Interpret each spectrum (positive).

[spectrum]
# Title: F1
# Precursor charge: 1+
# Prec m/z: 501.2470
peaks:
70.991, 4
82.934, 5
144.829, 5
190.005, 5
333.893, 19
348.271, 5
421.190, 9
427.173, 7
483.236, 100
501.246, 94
Unassigned. It comes off at 7.0 min.

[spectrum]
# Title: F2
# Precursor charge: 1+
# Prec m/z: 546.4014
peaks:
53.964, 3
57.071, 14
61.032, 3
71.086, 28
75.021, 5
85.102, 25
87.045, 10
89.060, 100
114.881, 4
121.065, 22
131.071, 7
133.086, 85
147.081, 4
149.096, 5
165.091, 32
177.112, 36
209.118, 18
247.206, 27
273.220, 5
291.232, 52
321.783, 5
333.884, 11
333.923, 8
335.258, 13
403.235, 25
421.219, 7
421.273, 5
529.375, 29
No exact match. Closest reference: Nonoxynol-9, CCCCCCCCCc1ccc(OCCOCCOCCOCCOCCOCCOCCOCCOCCO)cc1 ([M+NH4]+ 634.4525), shifted by -88.0524 (-C4H8O2). So [M+NH4]+ of C29H52O8. The link is tentative. It comes off at 7.3 min.
Peak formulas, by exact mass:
- m/z 57.071 C4H9+
- m/z 71.086 C5H11+
- m/z 85.102 C6H13+
- m/z 87.045 C4H7O2+
- m/z 121.065 C8H9O+
- m/z 131.071 C6H11O3+
- m/z 147.081 C10H11O+
- m/z 149.096 C10H13O+
- m/z 165.091 C10H13O2+
- m/z 209.118 C12H17O3+
- m/z 247.206 C17H27O+
- m/z 273.220 C19H29O+
- m/z 291.232 C19H31O2+
- m/z 403.235 C20H35O8+
- m/z 529.375 C29H53O8+ loss of NH3

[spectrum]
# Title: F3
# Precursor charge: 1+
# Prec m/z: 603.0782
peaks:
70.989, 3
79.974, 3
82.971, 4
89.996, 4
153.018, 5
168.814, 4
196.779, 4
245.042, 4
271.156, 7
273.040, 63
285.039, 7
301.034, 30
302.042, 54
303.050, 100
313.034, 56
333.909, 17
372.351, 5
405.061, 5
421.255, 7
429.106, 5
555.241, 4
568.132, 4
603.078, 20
Composition C30H19O14+; not identified further. Class: Flavonoids. It comes off at 6.8 min.
Peak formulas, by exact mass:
- m/z 153.018 C7H5O4+
- m/z 273.040 C14H9O6+
- m/z 285.039 C15H9O6+
- m/z 301.034 C15H9O7+
- m/z 302.042 C15H10O7+•
- m/z 303.050 C15H11O7+
- m/z 313.034 C16H9O7+
- m/z 405.061 C22H13O8+
- m/z 603.078 C30H19O14+ (precursor)

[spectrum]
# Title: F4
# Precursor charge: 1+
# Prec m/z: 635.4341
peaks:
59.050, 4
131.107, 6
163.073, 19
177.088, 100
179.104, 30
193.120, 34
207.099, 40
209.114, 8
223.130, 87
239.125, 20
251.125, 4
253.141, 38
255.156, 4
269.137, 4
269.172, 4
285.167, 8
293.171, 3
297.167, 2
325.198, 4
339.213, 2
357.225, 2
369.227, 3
Not annotated. It comes off at 7.5 min.

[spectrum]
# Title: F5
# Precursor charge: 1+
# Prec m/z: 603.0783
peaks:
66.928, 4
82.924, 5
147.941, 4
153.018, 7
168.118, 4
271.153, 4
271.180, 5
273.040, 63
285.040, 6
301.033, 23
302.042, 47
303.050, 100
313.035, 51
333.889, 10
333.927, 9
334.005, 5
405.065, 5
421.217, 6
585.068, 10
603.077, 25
Composition C30H19O14+; not identified further. Class: Flavonoids. It comes off at 6.8 min.
Peak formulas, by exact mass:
- m/z 153.018 C7H5O4+
- m/z 273.040 C14H9O6+
- m/z 285.040 C15H9O6+
- m/z 301.033 C15H9O7+
- m/z 302.042 C15H10O7+•
- m/z 303.050 C15H11O7+
- m/z 313.035 C16H9O7+
- m/z 585.068 C30H17O13+ loss of H2O
- m/z 603.077 C30H19O14+ (precursor)

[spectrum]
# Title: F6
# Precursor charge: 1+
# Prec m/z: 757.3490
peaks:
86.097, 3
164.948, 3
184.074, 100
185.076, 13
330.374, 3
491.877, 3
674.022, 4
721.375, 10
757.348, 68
No confident match or formula. It comes off at 7.4 min.

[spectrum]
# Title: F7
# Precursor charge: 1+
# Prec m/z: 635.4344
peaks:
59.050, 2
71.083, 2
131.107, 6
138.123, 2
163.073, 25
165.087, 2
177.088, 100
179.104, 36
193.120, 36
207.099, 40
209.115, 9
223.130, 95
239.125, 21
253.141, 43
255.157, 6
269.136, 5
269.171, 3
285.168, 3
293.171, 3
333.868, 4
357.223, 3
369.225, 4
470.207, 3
Not annotated. It comes off at 7.5 min.

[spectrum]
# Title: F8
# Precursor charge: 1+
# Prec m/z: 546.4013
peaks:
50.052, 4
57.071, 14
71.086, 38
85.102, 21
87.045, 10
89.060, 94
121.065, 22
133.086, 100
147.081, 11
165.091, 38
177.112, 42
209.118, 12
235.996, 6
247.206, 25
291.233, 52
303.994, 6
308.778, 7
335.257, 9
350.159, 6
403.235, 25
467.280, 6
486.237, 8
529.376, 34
Level 3: related to the [M+NH4]+ ion of Nonoxynol-9, CCCCCCCCCc1ccc(OCCOCCOCCOCCOCCOCCOCCOCCOCCO)cc1, with -C4H8O2 (-88.0524 Da). Formula C29H52O8, [M+NH4]+. Treat the relationship as a lead only. It comes off at 7.3 min.
Peak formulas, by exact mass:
- m/z 57.071 C4H9+
- m/z 71.086 C5H11+
- m/z 85.102 C6H13+
- m/z 87.045 C4H7O2+
- m/z 121.065 C8H9O+
- m/z 147.081 C10H11O+
- m/z 165.091 C10H13O2+
- m/z 209.118 C12H17O3+
- m/z 247.206 C17H27O+
- m/z 291.233 C19H31O2+
- m/z 403.235 C20H35O8+
- m/z 529.376 C29H53O8+ loss of NH3

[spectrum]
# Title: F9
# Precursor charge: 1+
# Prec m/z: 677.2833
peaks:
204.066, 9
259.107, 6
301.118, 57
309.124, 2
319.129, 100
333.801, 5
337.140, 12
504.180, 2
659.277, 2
Not annotated. It comes off at 5.5 min.

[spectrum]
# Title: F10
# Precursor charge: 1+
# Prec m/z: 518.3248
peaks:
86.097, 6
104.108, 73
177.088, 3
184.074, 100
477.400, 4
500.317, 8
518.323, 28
LPC 18:3, C26H48NO7P, [M+H]+; lysophosphatidylcholine by its class-specific fragments. It comes off at 7.6 min.
Peak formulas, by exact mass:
- m/z 86.097 C5H12N+
- m/z 104.108 C5H14NO+
- m/z 184.074 C5H15NO4P+
- m/z 500.317 C26H47NO6P+ loss of H2O
- m/z 518.323 C26H49NO7P+ (precursor)

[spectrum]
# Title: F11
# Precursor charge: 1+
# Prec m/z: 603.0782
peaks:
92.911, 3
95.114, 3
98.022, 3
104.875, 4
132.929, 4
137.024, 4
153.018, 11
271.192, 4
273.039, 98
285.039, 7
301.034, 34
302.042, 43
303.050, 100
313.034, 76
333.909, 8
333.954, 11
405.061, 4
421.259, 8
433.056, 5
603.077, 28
Composition C30H19O14+; not identified further. Class: Flavonoids. It comes off at 6.8 min.
Peak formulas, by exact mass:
- m/z 153.018 C7H5O4+
- m/z 273.039 C14H9O6+
- m/z 285.039 C15H9O6+
- m/z 301.034 C15H9O7+
- m/z 302.042 C15H10O7+•
- m/z 303.050 C15H11O7+
- m/z 313.034 C16H9O7+
- m/z 405.061 C22H13O8+
- m/z 433.056 C23H13O9+
- m/z 603.077 C30H19O14+ (precursor)

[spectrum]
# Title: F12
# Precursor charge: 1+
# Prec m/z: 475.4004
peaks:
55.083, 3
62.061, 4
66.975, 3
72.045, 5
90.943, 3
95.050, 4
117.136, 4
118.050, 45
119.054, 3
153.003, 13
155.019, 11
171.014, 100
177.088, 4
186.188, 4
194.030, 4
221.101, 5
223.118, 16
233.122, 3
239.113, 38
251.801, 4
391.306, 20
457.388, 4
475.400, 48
No confident match or formula. It comes off at 7.6 min.

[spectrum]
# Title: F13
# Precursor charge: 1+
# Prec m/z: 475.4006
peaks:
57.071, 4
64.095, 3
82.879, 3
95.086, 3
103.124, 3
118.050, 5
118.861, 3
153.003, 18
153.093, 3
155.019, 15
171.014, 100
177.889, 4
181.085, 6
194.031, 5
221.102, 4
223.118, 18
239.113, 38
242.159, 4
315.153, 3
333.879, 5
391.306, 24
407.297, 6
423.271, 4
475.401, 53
No annotation. It comes off at 7.6 min.

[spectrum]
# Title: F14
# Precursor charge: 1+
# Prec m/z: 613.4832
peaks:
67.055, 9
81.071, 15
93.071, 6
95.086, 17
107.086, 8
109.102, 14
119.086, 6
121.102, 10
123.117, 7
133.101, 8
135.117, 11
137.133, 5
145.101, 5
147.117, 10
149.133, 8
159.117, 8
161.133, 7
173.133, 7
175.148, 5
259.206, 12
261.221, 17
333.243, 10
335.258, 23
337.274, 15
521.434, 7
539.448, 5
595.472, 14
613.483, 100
Ion C39H65O5+, likely [M+H]+ of C39H64O5; structure open. Class: Glycerolipids. It comes off at 7.6 min.
Peak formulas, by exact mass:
- m/z 67.055 C5H7+
- m/z 81.071 C6H9+
- m/z 93.071 C7H9+
- m/z 95.086 C7H11+
- m/z 107.086 C8H11+
- m/z 109.102 C8H13+
- m/z 119.086 C9H11+
- m/z 121.102 C9H13+
- m/z 123.117 C9H15+
- m/z 133.101 C10H13+
- m/z 135.117 C10H15+
- m/z 137.133 C10H17+
- m/z 145.101 C11H13+
- m/z 147.117 C11H15+
- m/z 149.133 C11H17+
- m/z 159.117 C12H15+
- m/z 161.133 C12H17+
- m/z 173.133 C13H17+
- m/z 175.148 C13H19+
- m/z 259.206 C18H27O+
- m/z 261.221 C18H29O+
- m/z 333.243 C21H33O3+
- m/z 335.258 C21H35O3+
- m/z 337.274 C21H37O3+
- m/z 521.434 C36H57O2+ loss of C3H8O3
- m/z 539.448 C36H59O3+ loss of C3H6O2
- m/z 595.472 C39H63O4+ loss of H2O
- m/z 613.483 C39H65O5+ (precursor)

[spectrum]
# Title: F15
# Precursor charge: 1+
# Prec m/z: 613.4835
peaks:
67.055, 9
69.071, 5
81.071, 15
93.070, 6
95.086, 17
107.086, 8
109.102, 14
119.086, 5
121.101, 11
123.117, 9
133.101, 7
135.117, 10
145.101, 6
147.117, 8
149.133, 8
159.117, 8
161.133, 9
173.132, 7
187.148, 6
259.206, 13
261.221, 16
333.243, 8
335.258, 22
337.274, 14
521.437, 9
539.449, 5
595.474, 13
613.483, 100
Ion C39H65O5+, likely [M+H]+ of C39H64O5; structure open. Class: Glycerolipids. It comes off at 7.6 min.
Peak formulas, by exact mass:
- m/z 67.055 C5H7+
- m/z 69.071 C5H9+
- m/z 81.071 C6H9+
- m/z 93.070 C7H9+
- m/z 95.086 C7H11+
- m/z 107.086 C8H11+
- m/z 109.102 C8H13+
- m/z 119.086 C9H11+
- m/z 121.101 C9H13+
- m/z 123.117 C9H15+
- m/z 133.101 C10H13+
- m/z 135.117 C10H15+
- m/z 145.101 C11H13+
- m/z 147.117 C11H15+
- m/z 149.133 C11H17+
- m/z 159.117 C12H15+
- m/z 161.133 C12H17+
- m/z 173.132 C13H17+
- m/z 187.148 C14H19+
- m/z 259.206 C18H27O+
- m/z 261.221 C18H29O+
- m/z 333.243 C21H33O3+
- m/z 335.258 C21H35O3+
- m/z 337.274 C21H37O3+
- m/z 521.437 C36H57O2+ loss of C3H8O3
- m/z 539.449 C36H59O3+ loss of C3H6O2
- m/z 595.474 C39H63O4+ loss of H2O
- m/z 613.483 C39H65O5+ (precursor)

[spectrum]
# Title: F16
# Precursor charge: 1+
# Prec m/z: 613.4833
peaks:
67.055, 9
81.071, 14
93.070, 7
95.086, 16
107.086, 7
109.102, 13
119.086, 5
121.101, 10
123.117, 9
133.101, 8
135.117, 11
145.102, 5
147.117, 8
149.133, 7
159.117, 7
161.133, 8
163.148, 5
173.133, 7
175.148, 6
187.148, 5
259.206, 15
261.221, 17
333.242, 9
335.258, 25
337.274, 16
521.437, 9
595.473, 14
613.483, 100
Ion C39H65O5+, likely [M+H]+ of C39H64O5; structure open. Class: Glycerolipids. It comes off at 7.6 min.
Peak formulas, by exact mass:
- m/z 67.055 C5H7+
- m/z 81.071 C6H9+
- m/z 93.070 C7H9+
- m/z 95.086 C7H11+
- m/z 107.086 C8H11+
- m/z 109.102 C8H13+
- m/z 119.086 C9H11+
- m/z 121.101 C9H13+
- m/z 123.117 C9H15+
- m/z 133.101 C10H13+
- m/z 135.117 C10H15+
- m/z 145.102 C11H13+
- m/z 147.117 C11H15+
- m/z 149.133 C11H17+
- m/z 159.117 C12H15+
- m/z 161.133 C12H17+
- m/z 163.148 C12H19+
- m/z 173.133 C13H17+
- m/z 175.148 C13H19+
- m/z 187.148 C14H19+
- m/z 259.206 C18H27O+
- m/z 261.221 C18H29O+
- m/z 333.242 C21H33O3+
- m/z 335.258 C21H35O3+
- m/z 337.274 C21H37O3+
- m/z 521.437 C36H57O2+ loss of C3H8O3
- m/z 595.473 C39H63O4+ loss of H2O
- m/z 613.483 C39H65O5+ (precursor)

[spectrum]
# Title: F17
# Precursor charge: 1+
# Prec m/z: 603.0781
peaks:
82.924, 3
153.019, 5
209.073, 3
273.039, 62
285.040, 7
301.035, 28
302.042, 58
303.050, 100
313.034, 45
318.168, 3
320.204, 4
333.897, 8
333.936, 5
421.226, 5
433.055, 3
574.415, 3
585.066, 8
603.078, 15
Composition C30H19O14+; not identified further. Class: Flavonoids. It comes off at 6.8 min.
Peak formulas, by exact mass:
- m/z 153.019 C7H5O4+
- m/z 273.039 C14H9O6+
- m/z 285.040 C15H9O6+
- m/z 301.035 C15H9O7+
- m/z 302.042 C15H10O7+•
- m/z 303.050 C15H11O7+
- m/z 313.034 C16H9O7+
- m/z 585.066 C30H17O13+ loss of H2O
- m/z 603.078 C30H19O14+ (precursor)

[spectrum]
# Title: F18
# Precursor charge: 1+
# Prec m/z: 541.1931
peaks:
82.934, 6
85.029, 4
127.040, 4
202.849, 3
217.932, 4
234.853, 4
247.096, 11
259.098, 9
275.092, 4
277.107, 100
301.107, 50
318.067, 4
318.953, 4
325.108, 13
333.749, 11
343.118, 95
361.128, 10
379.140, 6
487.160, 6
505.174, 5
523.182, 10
Ion C25H33O13+, likely [M+H]+ of C25H32O13; structure open. It comes off at 5.4 min.
Peak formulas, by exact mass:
- m/z 127.040 C6H7O3+
- m/z 247.096 C14H15O4+
- m/z 259.098 C15H15O4+
- m/z 277.107 C15H17O5+
- m/z 301.107 C17H17O5+
- m/z 343.118 C19H19O6+
- m/z 361.128 C19H21O7+
- m/z 379.140 C19H23O8+
- m/z 487.160 C25H27O10+ loss of 3 H2O
- m/z 523.182 C25H31O12+ loss of H2O

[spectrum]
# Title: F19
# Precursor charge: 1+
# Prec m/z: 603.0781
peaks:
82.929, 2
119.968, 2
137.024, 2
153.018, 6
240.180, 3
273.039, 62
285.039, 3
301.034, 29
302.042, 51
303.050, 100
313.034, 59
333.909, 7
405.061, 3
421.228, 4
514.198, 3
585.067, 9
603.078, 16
Composition C30H19O14+; not identified further. Class: Flavonoids. It comes off at 6.8 min.
Peak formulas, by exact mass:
- m/z 153.018 C7H5O4+
- m/z 273.039 C14H9O6+
- m/z 301.034 C15H9O7+
- m/z 302.042 C15H10O7+•
- m/z 303.050 C15H11O7+
- m/z 313.034 C16H9O7+
- m/z 585.067 C30H17O13+ loss of H2O
- m/z 603.078 C30H19O14+ (precursor)

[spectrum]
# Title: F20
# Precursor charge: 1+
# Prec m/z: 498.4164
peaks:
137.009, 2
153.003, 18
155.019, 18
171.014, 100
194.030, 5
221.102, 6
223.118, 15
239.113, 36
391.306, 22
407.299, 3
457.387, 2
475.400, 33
Unknown. It comes off at 7.6 min.

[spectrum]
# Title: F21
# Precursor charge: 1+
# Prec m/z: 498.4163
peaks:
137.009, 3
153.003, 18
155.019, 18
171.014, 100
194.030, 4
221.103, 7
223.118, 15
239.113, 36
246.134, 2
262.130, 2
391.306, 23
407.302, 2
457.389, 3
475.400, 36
No confident match or formula. It comes off at 7.6 min.

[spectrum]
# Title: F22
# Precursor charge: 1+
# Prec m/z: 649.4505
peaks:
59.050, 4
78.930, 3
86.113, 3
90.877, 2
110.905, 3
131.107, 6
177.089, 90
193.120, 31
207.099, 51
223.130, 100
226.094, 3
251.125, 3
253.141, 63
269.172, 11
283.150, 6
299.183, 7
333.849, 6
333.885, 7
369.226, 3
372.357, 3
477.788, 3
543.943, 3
Unassigned. It comes off at 7.4 min.

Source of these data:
Species: Hypericum perforatum
Instrument: Orbitrap Fusion
Setting: botanical garden, adult live plants
Material: flower
Project: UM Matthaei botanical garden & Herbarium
